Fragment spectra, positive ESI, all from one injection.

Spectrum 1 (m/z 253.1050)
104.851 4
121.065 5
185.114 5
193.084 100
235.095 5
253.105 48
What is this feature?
Assigned ions: 235.095 C11H16NaO4+, 193.084 C9H14NaO3+. The ion is C11H18NaO5+. RT 74 s.

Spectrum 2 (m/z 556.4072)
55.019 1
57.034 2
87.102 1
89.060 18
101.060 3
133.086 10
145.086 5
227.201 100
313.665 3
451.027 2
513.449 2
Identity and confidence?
Peaks explained: 227.201 C14H27O2+, 133.086 C6H13O3+, 89.060 C4H9O2+. Ion C27H58NO10+, likely [M+NH4]+ of C27H54O10; structure open. Likely class: Glycerolipids. RT 314 s.
Ranked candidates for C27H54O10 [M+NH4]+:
CCCCCCCCCCCC(=O)OCCOCC(O)COCCOCCOCCOCCOCCO (in silico), p=0.09
CCCCCCCCCCCC(=O)OCCOCCOCC(O)COCCOCCOCCOCCO (in silico), p=0.07
none of these, p=0.84

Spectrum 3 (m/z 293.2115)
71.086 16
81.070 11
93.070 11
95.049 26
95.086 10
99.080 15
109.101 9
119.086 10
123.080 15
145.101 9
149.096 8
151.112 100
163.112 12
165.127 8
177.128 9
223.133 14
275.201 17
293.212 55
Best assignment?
Fragment formulas: 275.201 C18H27O2+, 163.112 C11H15O+, 151.112 C10H15O+, 99.080 C6H11O+, 95.049 C6H7O+, 71.086 C5H11+. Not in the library, but it fragments like FA 18:3;O offset by -2.0157 = -H2. Ion C18H29O3+, neutral C18H28O3. Treat the relationship as a lead only. RT 347 s.

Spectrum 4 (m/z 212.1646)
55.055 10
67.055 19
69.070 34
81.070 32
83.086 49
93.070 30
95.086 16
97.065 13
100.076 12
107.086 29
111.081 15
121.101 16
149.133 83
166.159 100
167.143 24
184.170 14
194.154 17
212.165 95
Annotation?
Fragment formulas: 166.159 C11H20N+, 149.133 C11H17+, 93.070 C7H9+, 83.086 C6H11+, 81.070 C6H9+, 69.070 C5H9+. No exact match. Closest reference: Dodecanedioic acid, O=C(O)CCCCCCCCCCC(=O)O ([M+H-H2O]+ 213.1485), shifted by -0.9840 (+HN -O). That gives C12H22NO2+. Treat the relationship as a lead only. RT 211 s.

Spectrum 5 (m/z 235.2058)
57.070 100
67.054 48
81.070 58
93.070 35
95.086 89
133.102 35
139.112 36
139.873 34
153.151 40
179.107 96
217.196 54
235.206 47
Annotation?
Peaks explained: 95.086 C7H11+, 57.070 C4H9+. The ion is C16H27O+. RT 319 s.

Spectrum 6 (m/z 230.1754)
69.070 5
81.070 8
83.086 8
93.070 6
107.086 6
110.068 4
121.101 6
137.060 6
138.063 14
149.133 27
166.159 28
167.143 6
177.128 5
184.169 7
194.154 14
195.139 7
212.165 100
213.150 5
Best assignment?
Peaks explained: 212.165 C12H22NO2+, 194.154 C12H20NO+, 166.159 C11H20N+, 149.133 C11H17+. Ion C12H24NO3+, likely [M+H]+ of C12H23NO3; structure open. Likely class: Fatty Acyls. RT 211 s.
Ranked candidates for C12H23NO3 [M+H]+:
12-amino-12-oxododecanoic acid, NC(=O)CCCCCCCCCCC(=O)O (in silico), p=0.21
none of these, p=0.79

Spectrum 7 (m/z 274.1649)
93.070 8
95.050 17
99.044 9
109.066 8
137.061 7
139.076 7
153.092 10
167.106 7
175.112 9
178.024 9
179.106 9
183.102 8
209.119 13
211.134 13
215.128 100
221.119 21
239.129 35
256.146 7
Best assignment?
Assigned ions: 239.129 C13H19O4+, 215.128 C11H19O4+, 211.134 C12H19O3+, 95.050 C6H7O+. Ion C13H24NO5+, likely [M+NH4]+ of C13H20O5; structure open. RT 152 s.

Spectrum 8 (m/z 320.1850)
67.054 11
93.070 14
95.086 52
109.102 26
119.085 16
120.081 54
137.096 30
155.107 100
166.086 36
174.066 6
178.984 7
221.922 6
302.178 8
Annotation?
Fragments: 155.107 C9H15O2+, 120.081 C8H10N+. Ion C18H26NO4+, likely [M+H]+ of C18H25NO4; structure open. Likely class: Carboxylic acids and derivatives. RT 253 s.

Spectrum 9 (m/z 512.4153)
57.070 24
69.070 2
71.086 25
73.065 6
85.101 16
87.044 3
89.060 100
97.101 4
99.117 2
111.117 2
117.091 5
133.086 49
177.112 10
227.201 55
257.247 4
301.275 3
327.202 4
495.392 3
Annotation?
Peaks explained: 177.112 C8H17O4+, 133.086 C6H13O3+, 89.060 C4H9O2+, 85.101 C6H13+, 71.086 C5H11+, 57.070 C4H9+. Level 3: related to the [M+NH4]+ ion of Polidocanol, CCCCCCCCCCCCOCCOCCOCCOCCOCCOCCOCCOCCOCCO, with -C4H8O2 (-88.0524 Da). Ion C26H58NO8+, neutral C26H54O8. The formula is firmer than the structure. RT 319 s.

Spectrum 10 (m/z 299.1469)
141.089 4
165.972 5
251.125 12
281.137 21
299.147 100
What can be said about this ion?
Fragment formulas: 281.137 C13H22NaO5+, 251.125 C12H20NaO4+. The ion is C13H24NaO6+. RT 78 s.

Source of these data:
Species: Homo sapiens
Mass spectrometer: Q Exactive
Material: skin swab
Study: Pharm vs Control Skin study
Repository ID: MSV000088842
